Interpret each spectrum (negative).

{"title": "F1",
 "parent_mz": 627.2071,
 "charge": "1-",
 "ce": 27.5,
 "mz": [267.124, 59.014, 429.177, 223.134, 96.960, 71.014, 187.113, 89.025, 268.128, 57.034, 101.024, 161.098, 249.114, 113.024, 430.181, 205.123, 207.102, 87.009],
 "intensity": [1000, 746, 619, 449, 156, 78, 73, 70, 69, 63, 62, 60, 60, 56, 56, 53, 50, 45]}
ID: Likely formula C26H40O15 ([M+Cl]-, ion C26H40ClO15-). Estimated probability 0.98.
Annotated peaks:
429.177 = C20H29O10-
267.124 = C14H19O5-
249.114 = C14H17O4-
223.134 = C13H19O3-
207.102 = C12H15O3-
205.123 = C13H17O2-
187.113 = C13H15O-
161.098 = C11H13O-
113.024 = C5H5O3-
101.024 = C4H5O3-
89.025 = C3H5O3-
87.009 = C3H3O3-
71.014 = C3H3O2-
59.014 = C2H3O2-
57.034 = C3H5O-

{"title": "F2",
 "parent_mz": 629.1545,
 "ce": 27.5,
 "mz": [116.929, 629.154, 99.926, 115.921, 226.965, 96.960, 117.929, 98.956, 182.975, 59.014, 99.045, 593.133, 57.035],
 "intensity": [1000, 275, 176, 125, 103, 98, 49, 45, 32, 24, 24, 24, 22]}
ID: No confident match or formula.

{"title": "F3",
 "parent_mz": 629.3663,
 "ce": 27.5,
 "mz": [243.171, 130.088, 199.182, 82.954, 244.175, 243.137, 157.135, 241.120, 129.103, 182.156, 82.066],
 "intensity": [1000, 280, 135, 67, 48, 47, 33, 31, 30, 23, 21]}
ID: Unknown.

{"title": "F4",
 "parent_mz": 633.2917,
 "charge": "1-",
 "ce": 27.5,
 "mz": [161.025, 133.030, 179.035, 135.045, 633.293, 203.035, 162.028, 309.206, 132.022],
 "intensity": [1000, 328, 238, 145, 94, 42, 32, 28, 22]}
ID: Likely formula C33H46O12 ([M-H]-, ion C33H45O12-). Estimated probability 0.92.
Annotated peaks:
633.293 = C33H45O12- (precursor)
203.035 = C11H7O4-
179.035 = C9H7O4-
161.025 = C9H5O3-
135.045 = C8H7O2-
133.030 = C8H5O2-

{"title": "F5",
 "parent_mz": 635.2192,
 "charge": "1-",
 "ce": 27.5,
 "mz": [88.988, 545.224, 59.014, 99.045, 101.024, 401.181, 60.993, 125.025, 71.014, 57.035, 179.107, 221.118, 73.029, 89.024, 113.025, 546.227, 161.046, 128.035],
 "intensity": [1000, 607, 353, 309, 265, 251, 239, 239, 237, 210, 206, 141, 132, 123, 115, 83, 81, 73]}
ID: Ion formula C27H39O17-; adduct and structure open. Estimated probability 0.95.
Annotated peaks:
545.224 = C25H37O13-
179.107 = C11H15O2-
161.046 = C6H9O5-
125.025 = C6H5O3-
113.025 = C5H5O3-
101.024 = C4H5O3-
99.045 = C5H7O2-
89.024 = C3H5O3-
88.988 = C2HO4-
73.029 = C3H5O2-
71.014 = C3H3O2-
60.993 = CHO3-
59.014 = C2H3O2-
57.035 = C3H5O-
